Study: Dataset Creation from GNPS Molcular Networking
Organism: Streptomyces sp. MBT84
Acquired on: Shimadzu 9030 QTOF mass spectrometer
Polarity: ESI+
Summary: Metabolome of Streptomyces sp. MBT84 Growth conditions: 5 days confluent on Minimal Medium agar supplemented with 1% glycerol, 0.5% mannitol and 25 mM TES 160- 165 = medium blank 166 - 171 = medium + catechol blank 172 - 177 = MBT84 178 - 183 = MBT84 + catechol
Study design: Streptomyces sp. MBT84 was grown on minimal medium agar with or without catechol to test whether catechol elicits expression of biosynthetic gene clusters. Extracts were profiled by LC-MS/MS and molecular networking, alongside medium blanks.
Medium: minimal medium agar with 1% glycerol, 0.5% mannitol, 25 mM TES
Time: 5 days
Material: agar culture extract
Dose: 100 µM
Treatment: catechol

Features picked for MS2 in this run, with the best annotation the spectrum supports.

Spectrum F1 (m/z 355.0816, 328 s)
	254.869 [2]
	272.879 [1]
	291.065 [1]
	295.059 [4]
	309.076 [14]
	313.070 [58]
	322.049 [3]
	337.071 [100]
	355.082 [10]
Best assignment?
Composition C19H15O7+; not identified further. Confidence 1.00.
Assigned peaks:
355.082 C19H15O7+ precursor
337.071 C19H13O6+ loss of H2O
313.070 C17H13O6+ loss of C2H2O
309.076 C18H13O5+ loss of CH2O2
295.059 C17H11O5+ loss of C2H4O2

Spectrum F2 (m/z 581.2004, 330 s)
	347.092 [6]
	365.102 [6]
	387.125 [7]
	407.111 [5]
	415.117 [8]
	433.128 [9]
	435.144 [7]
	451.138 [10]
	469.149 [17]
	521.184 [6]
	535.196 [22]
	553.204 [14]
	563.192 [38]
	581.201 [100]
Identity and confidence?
Composition C31H33O11+; not identified further. Another ion of the same compound would help confirm this. Confidence 0.95.
Assigned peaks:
581.201 C31H33O11+ precursor
563.192 C31H31O10+ loss of H2O
535.196 C30H31O9+ loss of CH2O2
469.149 C25H25O9+
451.138 C25H23O8+
435.144 C25H23O7+
433.128 C25H21O7+
415.117 C25H19O6+
407.111 C23H19O7+
365.102 C21H17O6+
347.092 C21H15O5+

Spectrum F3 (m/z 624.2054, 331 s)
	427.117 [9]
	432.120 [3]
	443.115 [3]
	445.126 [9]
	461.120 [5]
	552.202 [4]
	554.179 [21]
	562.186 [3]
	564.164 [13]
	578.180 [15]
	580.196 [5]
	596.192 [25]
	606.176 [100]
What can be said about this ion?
Not annotated.

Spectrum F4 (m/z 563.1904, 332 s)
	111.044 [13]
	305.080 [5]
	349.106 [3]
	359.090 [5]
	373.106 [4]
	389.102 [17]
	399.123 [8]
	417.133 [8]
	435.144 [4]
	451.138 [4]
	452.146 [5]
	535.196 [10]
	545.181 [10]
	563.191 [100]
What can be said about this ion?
Ion C31H31O10+, likely [M+H]+ of C31H30O10; structure open. Confidence 0.98.
Possible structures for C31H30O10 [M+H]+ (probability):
Moromycin B, CC1OC2OC3C(C)OC(c4ccc5c(c4O)C(=O)c4ccc6c(c4C5=O)C(=O)CC(C)(O)C6)CC3OC2CC1=O (18%)
Grincamycin L, CC1OC(OC2CCC(c3ccc4c(c3O)C(=O)c3cc5c(c(O)c3C4=O)CC(C)(O)CC5=O)OC2C)C=CC1=O (13%)
none of these (69%)
Assigned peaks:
563.191 C31H31O10+ precursor
545.181 C31H29O9+ loss of H2O
535.196 C30H31O9+ loss of CO
452.146 C25H24O8+•
451.138 C25H23O8+
435.144 C25H23O7+
417.133 C25H21O6+
399.123 C25H19O5+
389.102 C23H17O6+
373.106 C23H17O5+
359.090 C22H15O5+
349.106 C21H17O5+
305.080 C19H13O4+
111.044 C6H7O2+

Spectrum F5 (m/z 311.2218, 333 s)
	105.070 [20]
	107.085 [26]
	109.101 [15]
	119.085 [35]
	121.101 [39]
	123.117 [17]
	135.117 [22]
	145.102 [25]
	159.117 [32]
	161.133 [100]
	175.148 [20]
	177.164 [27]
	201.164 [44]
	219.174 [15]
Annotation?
Composition C18H31O4+; not identified further. Confidence 0.99.
Assigned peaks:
219.174 C15H23O+ loss of C3H8O3
201.164 C15H21+
177.164 C13H21+
175.148 C13H19+
161.133 C12H17+
159.117 C12H15+
145.102 C11H13+
135.117 C10H15+
123.117 C9H15+
121.101 C9H13+
119.085 C9H11+
109.101 C8H13+
107.085 C8H11+
105.070 C8H9+

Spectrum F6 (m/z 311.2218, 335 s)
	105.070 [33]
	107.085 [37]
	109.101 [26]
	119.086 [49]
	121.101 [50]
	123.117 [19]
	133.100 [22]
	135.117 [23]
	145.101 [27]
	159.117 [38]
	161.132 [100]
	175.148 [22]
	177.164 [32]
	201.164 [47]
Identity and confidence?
Composition C18H31O4+; not identified further. Confidence 0.99.
Assigned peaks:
201.164 C15H21+
177.164 C13H21+
175.148 C13H19+
161.132 C12H17+
159.117 C12H15+
145.101 C11H13+
135.117 C10H15+
133.100 C10H13+
123.117 C9H15+
121.101 C9H13+
119.086 C9H11+
109.101 C8H13+
107.085 C8H11+
105.070 C8H9+

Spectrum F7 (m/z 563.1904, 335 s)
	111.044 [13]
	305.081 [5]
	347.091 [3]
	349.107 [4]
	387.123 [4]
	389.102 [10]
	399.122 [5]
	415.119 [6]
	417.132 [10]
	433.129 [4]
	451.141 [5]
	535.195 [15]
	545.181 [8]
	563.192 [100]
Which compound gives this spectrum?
Ion C31H31O10+, likely [M+H]+ of C31H30O10; structure open. Confidence 0.98.
Possible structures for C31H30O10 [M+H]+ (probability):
Moromycin B, CC1OC2OC3C(C)OC(c4ccc5c(c4O)C(=O)c4ccc6c(c4C5=O)C(=O)CC(C)(O)C6)CC3OC2CC1=O (18%)
Grincamycin L, CC1OC(OC2CCC(c3ccc4c(c3O)C(=O)c3cc5c(c(O)c3C4=O)CC(C)(O)CC5=O)OC2C)C=CC1=O (13%)
none of these (69%)
Assigned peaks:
563.192 C31H31O10+ precursor
545.181 C31H29O9+ loss of H2O
535.195 C30H31O9+ loss of CO
433.129 C25H21O7+
417.132 C25H21O6+
399.122 C25H19O5+
389.102 C23H17O6+
387.123 C24H19O5+
349.107 C21H17O5+
347.091 C21H15O5+
305.081 C19H13O4+
111.044 C6H7O2+

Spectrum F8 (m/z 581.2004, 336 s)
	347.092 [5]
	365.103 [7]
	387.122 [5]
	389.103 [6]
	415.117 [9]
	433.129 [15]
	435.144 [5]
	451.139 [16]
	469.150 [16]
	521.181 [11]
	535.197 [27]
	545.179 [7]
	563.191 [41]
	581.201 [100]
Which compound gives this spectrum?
Composition C31H33O11+; not identified further. Another ion of the same compound would help confirm this. Confidence 0.97.
Assigned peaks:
581.201 C31H33O11+ precursor
563.191 C31H31O10+ loss of H2O
545.179 C31H29O9+ loss of 2 H2O
535.197 C30H31O9+ loss of CH2O2
521.181 C29H29O9+ loss of C2H4O2
469.150 C25H25O9+
451.139 C25H23O8+
435.144 C25H23O7+
433.129 C25H21O7+
415.117 C25H19O6+
389.103 C23H17O6+
387.122 C24H19O5+
365.103 C21H17O6+
347.092 C21H15O5+
